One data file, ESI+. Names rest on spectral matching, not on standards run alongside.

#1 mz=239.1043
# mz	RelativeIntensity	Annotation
84.0814	19	C5H10N+ (loss of C6H5NO4)
91.0550	25	C7H7+ (loss of C4H8N2O4)
119.0491	16	C8H7O+ (loss of C3H8N2O3)
119.0856	13
123.0446	40
123.0805	27
129.1030	15
136.0755	100	C8H10NO+ (loss of C3H5NO3)
147.0420	15
162.0548	12	C9H8NO2+ (loss of C2H7NO2)
165.0563	28
179.0566	33	C9H9NO3+•
196.0958	11
224.0889	16
Annotation: C11H14N2O4, [M+H]+: Gly-Tyr or an isomer (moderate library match). NCC(O)=NC(Cc1ccc(O)cc1)C(=O)O. It comes off at 35 s.

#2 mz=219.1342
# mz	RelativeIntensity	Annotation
60.0470	14
70.0664	11	C4H8N+ (loss of C5H11NO4)
84.0803	22	C5H10N+ (loss of C4H9NO4)
86.0971	100	C5H12N+ (loss of C4H7NO4)
91.0536	12	C7H7+ (loss of C2H12N2O4)
95.0499	10	C6H7O+ (loss of C3H12N2O3)
128.1079	8	C7H14NO+ (loss of C2H5NO3)
130.0662	22	C9H8N+ (loss of H11NO4)
132.0434	21
132.1035	32
133.1028	11
157.0782	12
158.0607	26
173.1299	13	C8H17N2O2+ (loss of CH2O2)
Annotation: Likely formula C9H18N2O4 ([M+H]+, ion C9H19N2O4+). Likely class: Carboxylic acids and derivatives. It comes off at 42 s.
Candidates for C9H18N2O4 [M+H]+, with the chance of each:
Serylleucine, CC(C)CC(NC(=O)C(N)CO)C(=O)O (18%)
Ser-Ile, CCC(C)C(NC(=O)C(N)CO)C(=O)O (6%)
Leu-Ser, CC(C)CC(N)C(=O)NC(CO)C(=O)O (3%)
not listed (73%)

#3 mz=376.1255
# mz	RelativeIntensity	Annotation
84.0818	3
86.0952	3
113.0259	3
122.0594	5
123.0437	7
129.1012	3
137.0597	38	C8H9O2+
138.0633	5
165.0548	100	C9H9O3+
166.0563	8
183.0652	21	C9H11O4+ (loss of C6H11NO6)
184.0671	3
248.0674	3
276.0708	4
Annotation: Likely formula C15H18O10 ([M+NH4]+, ion C15H22NO10+). Likely class: Organooxygen compounds. It comes off at 51 s.
Candidates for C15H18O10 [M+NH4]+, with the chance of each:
O=C(CCc1cc(O)cc(O)c1)OC1OC(C(=O)O)C(O)C(O)C1O (in silico) (10%)
not listed (90%)

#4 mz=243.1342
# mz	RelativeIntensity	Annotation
83.0623	5
84.0440	10	C4H6NO+ (loss of C7H13NO3)
93.0704	6	C7H9+ (loss of C4H10N2O4)
109.0655	7	C7H9O+ (loss of C4H10N2O3)
110.0712	9
119.0510	6
123.0450	6
123.0806	6	C8H11O+ (loss of C3H8N2O3)
137.0603	12	C8H9O2+ (loss of C3H10N2O2)
144.0458	36
146.0594	8	C9H8NO+ (loss of C2H11NO3)
162.0556	88	C9H8NO2+ (loss of C2H11NO2)
164.0707	12	C9H10NO2+ (loss of C2H9NO2)
165.0546	100	C9H9O3+ (loss of C2H10N2O)
Annotation: The ion is C11H19N2O4+. It comes off at 55 s.

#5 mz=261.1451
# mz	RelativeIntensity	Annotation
84.0444	100	C4H6NO+ (loss of C7H15NO4)
84.0805	13	C5H10N+ (loss of C6H11NO5)
86.0968	73	C5H12N+ (loss of C6H9NO5)
102.0552	19	C4H8NO2+ (loss of C7H13NO3)
109.0647	13	C7H9O+ (loss of C4H12N2O4)
121.0662	9
123.0445	10
123.0797	15	C8H11O+ (loss of C3H10N2O4)
129.0647	9
129.1021	10	C6H13N2O+ (loss of C5H8O4)
132.1012	29	C6H14NO2+ (loss of C5H7NO3)
137.0591	12	C8H9O2+ (loss of C3H12N2O3)
165.0548	68	C9H9O3+ (loss of C2H12N2O2)
197.1275	32	C10H17N2O2+ (loss of CH2O2 + H2O)
Annotation: Likely formula C11H20N2O5 ([M+H]+, ion C11H21N2O5+). It comes off at 56 s.
Candidates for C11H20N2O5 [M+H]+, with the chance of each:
Glu-Leu, CC(C)CC(NC(=O)C(N)CCC(=O)O)C(=O)O (27%)
not listed (73%)

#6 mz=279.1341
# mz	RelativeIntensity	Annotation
84.0808	12	C5H10N+ (loss of C9H9NO4)
91.0541	19	C7H7+ (loss of C7H12N2O4)
116.0708	13	C5H10NO2+ (loss of C9H9NO2)
119.0487	25	C8H7O+ (loss of C6H12N2O3)
120.0801	33	C8H10N+ (loss of C6H9NO4)
122.0713	11
123.0791	36
132.0670	15
136.0751	100	C8H10NO+ (loss of C6H9NO3)
137.0593	37	C8H9O2+ (loss of C6H10N2O2)
160.0747	11	C10H10NO+ (loss of C4H9NO3)
165.0549	39	C9H9O3+ (loss of C5H10N2O)
215.0813	11	C12H11N2O2+ (loss of C2H8O2)
232.1093	13
Annotation: Likely formula C14H18N2O4 ([M+H]+, ion C14H19N2O4+). Likely class: Carboxylic acids and derivatives. It comes off at 65 s.
Candidates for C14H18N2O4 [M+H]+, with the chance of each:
NC(Cc1ccccc1)C(=O)N1CC(O)CC1C(=O)O (8%)
prolyltyrosine, O=C(O)C(Cc1ccc(O)cc1)NC(=O)C1CCCN1 (5%)
not listed (87%)

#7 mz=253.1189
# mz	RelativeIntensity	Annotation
103.0528	16
107.0491	35	C7H7O+ (loss of C5H10N2O3)
109.0641	9	C7H9O+ (loss of C5H8N2O3)
109.1036	9
120.0807	100	C8H10N+ (loss of C4H7NO4)
123.0811	12	C8H11O+ (loss of C4H6N2O3)
136.0627	9
137.0981	10
139.0759	14	C8H11O2+ (loss of C4H6N2O2)
148.1133	34	C10H14N+ (loss of C2H3NO4)
163.1233	9	C10H15N2+ (loss of C2H2O4)
166.0864	16	C9H12NO2+ (loss of C3H5NO2)
175.1235	14	C11H15N2+ (loss of CH2O4)
187.0055	9
Annotation: Likely formula C12H16N2O4 ([M+H]+, ion C12H17N2O4+). Likely class: Carboxylic acids and derivatives. It comes off at 68 s.
Candidates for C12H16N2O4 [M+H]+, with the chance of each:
Ser-phe, NC(CO)C(=O)NC(Cc1ccccc1)C(=O)O (10%)
not listed (90%)

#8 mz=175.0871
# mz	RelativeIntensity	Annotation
91.0546	6	C7H7+ (loss of C3H4N2O)
95.0658	7
103.0552	14	C8H7+ (loss of C2H4N2O)
110.0721	6
118.0664	17	C8H8N+ (loss of C2H3NO)
130.0651	100	C9H8N+ (loss of CH3NO)
131.0668	12
138.0005	11
140.0489	8	C10H6N+ (loss of H2O + NH3)
146.0594	9	C9H8NO+ (loss of CH3N)
156.0107	10
156.0682	10	C10H8N2+•
157.0710	17
158.0588	9
Annotation: Likely formula C10H10N2O ([M+H]+, ion C10H11N2O+). It comes off at 70 s.
Candidates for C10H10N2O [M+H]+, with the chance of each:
2-amino-1-(1H-indol-3-yl)ethanone, NCC(=O)c1c[nH]c2ccccc12 (16%)
not listed (84%)

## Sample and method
Organism: Mus musculus
MS platform: maXis
Preparation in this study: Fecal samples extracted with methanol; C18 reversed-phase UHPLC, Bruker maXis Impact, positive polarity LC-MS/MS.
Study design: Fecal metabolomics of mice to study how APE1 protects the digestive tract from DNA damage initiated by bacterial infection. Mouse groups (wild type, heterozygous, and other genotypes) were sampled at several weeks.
Extract: methanol
Material: feces
Method: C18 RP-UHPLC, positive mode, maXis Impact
Data set: SEED Mouse Fecal
Accession: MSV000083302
